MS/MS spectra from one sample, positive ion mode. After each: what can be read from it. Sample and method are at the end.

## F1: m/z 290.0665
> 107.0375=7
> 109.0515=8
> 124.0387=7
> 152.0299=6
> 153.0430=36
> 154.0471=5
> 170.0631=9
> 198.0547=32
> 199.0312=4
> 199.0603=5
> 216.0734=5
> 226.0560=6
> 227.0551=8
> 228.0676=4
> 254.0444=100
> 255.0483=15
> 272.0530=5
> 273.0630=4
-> Ion C14H12NO6+, likely [M+H]+ of C14H11NO6; structure open. Likely class: Benzene and substituted derivatives. Estimated probability 0.93. RT = 181 s.
Peaks:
m/z 272.0530 C14H10NO5+ (loss of H2O)
m/z 254.0444 C14H8NO4+ (loss of 2 H2O)
m/z 198.0547 C12H8NO2+ (loss of C2H4O4)
m/z 124.0387 C6H6NO2+
Possible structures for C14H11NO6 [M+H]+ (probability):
5-(3-carboxy-4-hydroxyanilino)-2-hydroxybenzoic acid, O=C(O)c1cc(Nc2ccc(O)c(C(=O)O)c2)ccc1O: 0.17
none of these: 0.83

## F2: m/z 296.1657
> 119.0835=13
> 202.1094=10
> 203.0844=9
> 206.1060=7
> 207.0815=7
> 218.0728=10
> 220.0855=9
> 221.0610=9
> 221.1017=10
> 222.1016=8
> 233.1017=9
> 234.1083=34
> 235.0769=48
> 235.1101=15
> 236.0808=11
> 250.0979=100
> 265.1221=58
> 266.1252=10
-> Composition C19H22NO2+; not identified further. Estimated probability 1.00. RT = 221 s.
Peaks:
m/z 265.1221 C18H17O2+ (loss of CH5N)
m/z 207.0815 C15H11O+ (loss of C4H11NO)
m/z 203.0844 C16H11+ (loss of C3H11NO2)

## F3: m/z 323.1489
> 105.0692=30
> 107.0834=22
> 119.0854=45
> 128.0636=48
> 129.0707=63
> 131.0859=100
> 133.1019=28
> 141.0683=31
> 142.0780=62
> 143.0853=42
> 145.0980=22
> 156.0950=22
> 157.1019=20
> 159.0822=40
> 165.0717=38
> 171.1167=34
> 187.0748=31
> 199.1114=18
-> Ion C17H23O6+, likely [M+H]+ of C17H22O6; structure open. Estimated probability 0.94. RT = 222 s.
Peaks:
m/z 199.1114 C14H15O+
m/z 187.0748 C12H11O2+
m/z 171.1167 C13H15+
m/z 157.1019 C12H13+
m/z 143.0853 C11H11+
m/z 141.0683 C11H9+
m/z 133.1019 C10H13+
m/z 131.0859 C10H11+
m/z 129.0707 C10H9+
m/z 119.0854 C9H11+
m/z 105.0692 C8H9+

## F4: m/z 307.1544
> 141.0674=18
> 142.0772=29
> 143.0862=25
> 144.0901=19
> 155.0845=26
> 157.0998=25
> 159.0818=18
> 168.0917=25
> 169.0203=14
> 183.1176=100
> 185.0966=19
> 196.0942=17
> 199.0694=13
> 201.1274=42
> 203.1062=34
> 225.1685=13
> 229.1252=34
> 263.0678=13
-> Composition C17H23O5+; not identified further. Estimated probability 1.00. RT = 250 s.
Peaks:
m/z 203.1062 C13H15O2+
m/z 201.1274 C14H17O+
m/z 185.0966 C13H13O+
m/z 183.1176 C14H15+
m/z 157.0998 C12H13+
m/z 155.0845 C12H11+
m/z 143.0862 C11H11+
Possible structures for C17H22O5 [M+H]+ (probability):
Matricin, CC(=O)OC1CC(C)=C2C=CC(C)(O)C2C2OC(=O)C(C)C12: 0.06
Gaillardin, C=C1C(=O)OC2C=C(C)C3C(OC(C)=O)CC(C)(O)C3CC12: 0.04
none of these: 0.90

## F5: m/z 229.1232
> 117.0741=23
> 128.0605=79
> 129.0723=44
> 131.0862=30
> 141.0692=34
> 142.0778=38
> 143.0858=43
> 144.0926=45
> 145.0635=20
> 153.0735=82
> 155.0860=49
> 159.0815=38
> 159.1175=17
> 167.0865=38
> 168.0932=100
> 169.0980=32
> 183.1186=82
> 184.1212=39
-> Composition C15H17O2+; not identified further. Estimated probability 1.00. RT = 274 s.
Peaks:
m/z 167.0865 C13H11+ (loss of C2H6O2)
m/z 159.1175 C12H15+ (loss of C3H2O2)
m/z 159.0815 C11H11O+ (loss of C4H6O)
m/z 155.0860 C12H11+ (loss of C3H6O2)
m/z 145.0635 C10H9O+ (loss of C5H8O)
m/z 143.0858 C11H11+ (loss of C4H6O2)
m/z 141.0692 C11H9+ (loss of C4H8O2)
m/z 131.0862 C10H11+ (loss of C5H6O2)

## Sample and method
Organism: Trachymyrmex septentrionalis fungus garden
Mass spectrometer: maXis
Preparation in this study: Fungus garden extracted with DCM:MeOH 2:1; UPLC on Kinetex 1.7 um C18 column (50x2.1 mm) with maXis Q-TOF (Bruker) ESI MS/MS.
Material: fungus garden
Method: C18 UHPLC, maXis Q-TOF ESI
Extract: DCM:MeOH 2:1
Dataset: 20180213 NSF FGA metadata MassIVE
MassIVE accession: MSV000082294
